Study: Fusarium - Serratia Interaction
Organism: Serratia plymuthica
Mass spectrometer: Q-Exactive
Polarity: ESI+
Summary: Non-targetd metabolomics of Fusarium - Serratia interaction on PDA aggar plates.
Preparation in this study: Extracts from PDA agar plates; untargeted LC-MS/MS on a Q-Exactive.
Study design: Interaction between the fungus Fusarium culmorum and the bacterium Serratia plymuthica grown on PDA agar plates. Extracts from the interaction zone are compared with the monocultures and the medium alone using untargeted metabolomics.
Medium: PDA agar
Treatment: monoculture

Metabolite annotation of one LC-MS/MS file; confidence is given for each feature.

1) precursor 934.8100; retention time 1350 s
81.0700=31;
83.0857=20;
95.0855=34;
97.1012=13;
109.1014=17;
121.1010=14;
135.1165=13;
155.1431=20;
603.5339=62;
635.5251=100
Peaks explained: 635.5251 C39H71O6+, 603.5339 C39H71O4+, 95.0855 C7H11+. Likely formula C57H104O8 ([M+NH4]+, ion C57H108NO8+). Class: Glycerolipids.
Candidates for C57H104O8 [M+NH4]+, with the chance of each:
- CCCCCCCCC=CCCCCCCCC(=O)OCC(COC(=O)CCCCCCCOC(=O)CCCCCCCCC)OC(=O)CCCCCCCC=CCCCCCCCC (in silico): 0.13
- none of these: 0.87

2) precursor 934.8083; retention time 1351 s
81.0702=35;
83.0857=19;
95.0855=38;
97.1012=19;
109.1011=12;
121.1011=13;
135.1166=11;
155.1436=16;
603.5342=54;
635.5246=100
Peaks explained: 635.5246 C39H71O6+, 603.5342 C39H71O4+, 95.0855 C7H11+, 81.0702 C6H9+. Likely formula C57H104O8 ([M+NH4]+, ion C57H108NO8+). Class: Glycerolipids.
Candidates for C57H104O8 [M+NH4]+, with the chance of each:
- CCCCCCCCC=CCCCCCCCC(=O)OCC(COC(=O)CCCCCCCOC(=O)CCCCCCCCC)OC(=O)CCCCCCCC=CCCCCCCCC (in silico): 0.13
- none of these: 0.87

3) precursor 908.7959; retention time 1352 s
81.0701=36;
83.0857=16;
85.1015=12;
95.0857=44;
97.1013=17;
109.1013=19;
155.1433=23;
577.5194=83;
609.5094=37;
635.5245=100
Assigned ions: 635.5245 C39H71O6+, 609.5094 C37H69O6+, 577.5194 C37H69O4+, 109.1013 C8H13+, 95.0857 C7H11+, 81.0701 C6H9+. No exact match. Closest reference: TG 51:1 ([M+NH4]+ 864.8015), shifted by +43.9898 (+CO2). Formula C55H102O8, [M+NH4]+. Likely change: a carboxyl group added. The link is tentative.

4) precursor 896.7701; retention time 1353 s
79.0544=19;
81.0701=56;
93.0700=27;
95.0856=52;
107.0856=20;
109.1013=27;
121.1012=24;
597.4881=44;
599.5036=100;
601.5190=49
Peaks explained: 601.5190 C39H69O4+, 599.5036 C39H67O4+, 597.4881 C39H65O4+, 109.1013 C8H13+, 95.0856 C7H11+, 81.0701 C6H9+. Level 3: TG 54:6 | C57H98O6 | [M+NH4]+.

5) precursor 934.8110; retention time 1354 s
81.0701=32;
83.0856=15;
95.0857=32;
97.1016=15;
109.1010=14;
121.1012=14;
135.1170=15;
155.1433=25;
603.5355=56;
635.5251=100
Likely formula C57H104O8 ([M+NH4]+, ion C57H108NO8+). Class: Glycerolipids.
Candidates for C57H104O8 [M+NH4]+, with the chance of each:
- CCCCCCCCC=CCCCCCCCC(=O)OCC(COC(=O)CCCCCCCOC(=O)CCCCCCCCC)OC(=O)CCCCCCCC=CCCCCCCCC (in silico): 0.13
- none of these: 0.87

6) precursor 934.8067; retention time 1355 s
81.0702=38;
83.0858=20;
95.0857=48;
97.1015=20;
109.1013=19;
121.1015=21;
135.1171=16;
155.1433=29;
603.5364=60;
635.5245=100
Fragment formulas: 635.5245 C39H71O6+, 603.5364 C39H71O4+, 95.0857 C7H11+. Likely formula C57H104O8 ([M+NH4]+, ion C57H108NO8+). Class: Glycerolipids.
Candidates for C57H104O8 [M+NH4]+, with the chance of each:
- CCCCCCCCC=CCCCCCCCC(=O)OCC(COC(=O)CCCCCCCOC(=O)CCCCCCCCC)OC(=O)CCCCCCCC=CCCCCCCCC (in silico): 0.13
- none of these: 0.87

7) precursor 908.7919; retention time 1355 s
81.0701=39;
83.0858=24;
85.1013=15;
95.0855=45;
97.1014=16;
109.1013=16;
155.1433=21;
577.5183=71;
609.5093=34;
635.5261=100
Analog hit: TG 51:1 | [M+NH4]+ | delta +43.9898 | +CO2. Formula C55H102O8, [M+NH4]+. The formula is firmer than the structure.

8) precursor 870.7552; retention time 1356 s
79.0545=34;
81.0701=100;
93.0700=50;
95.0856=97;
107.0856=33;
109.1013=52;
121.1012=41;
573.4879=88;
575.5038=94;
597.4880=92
Assigned ions: 597.4880 C39H65O4+, 575.5038 C37H67O4+, 573.4879 C37H65O4+, 109.1013 C8H13+, 95.0856 C7H11+, 81.0701 C6H9+. Lipid: TG 52:5 (C55H96O6, [M+NH4]+).

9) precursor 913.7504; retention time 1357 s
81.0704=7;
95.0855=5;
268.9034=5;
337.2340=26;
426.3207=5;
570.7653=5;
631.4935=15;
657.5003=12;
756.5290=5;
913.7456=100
Fragments: 337.2340 C18H34NaO4+, 95.0855 C7H11+, 81.0704 C6H9+. Best ion formula, uncertain: C55H102NaO8+.

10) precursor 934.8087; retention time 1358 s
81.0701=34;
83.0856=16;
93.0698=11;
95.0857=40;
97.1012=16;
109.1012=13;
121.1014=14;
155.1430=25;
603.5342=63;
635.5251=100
Peaks explained: 635.5251 C39H71O6+, 603.5342 C39H71O4+, 95.0857 C7H11+. Likely formula C57H104O8 ([M+NH4]+, ion C57H108NO8+). Class: Glycerolipids.
Candidates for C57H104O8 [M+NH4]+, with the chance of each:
- CCCCCCCCC=CCCCCCCCC(=O)OCC(COC(=O)CCCCCCCOC(=O)CCCCCCCCC)OC(=O)CCCCCCCC=CCCCCCCCC (in silico): 0.13
- none of these: 0.87

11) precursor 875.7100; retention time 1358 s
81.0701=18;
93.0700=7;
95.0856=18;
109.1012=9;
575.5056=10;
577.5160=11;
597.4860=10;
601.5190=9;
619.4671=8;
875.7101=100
Fragments: 577.5160 C35H70NaO4+, 95.0856 C7H11+, 81.0701 C6H9+. Likely formula C55H96O6 ([M+Na]+, ion C55H96NaO6+). Class: Glycerolipids.

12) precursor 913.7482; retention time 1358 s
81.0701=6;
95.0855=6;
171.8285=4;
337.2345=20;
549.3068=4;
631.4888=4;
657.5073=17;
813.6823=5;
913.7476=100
Fragment formulas: 657.5073 C39H70NaO6+, 337.2345 C18H34NaO4+, 81.0701 C6H9+. Best ion formula, uncertain: C55H102NaO8+.
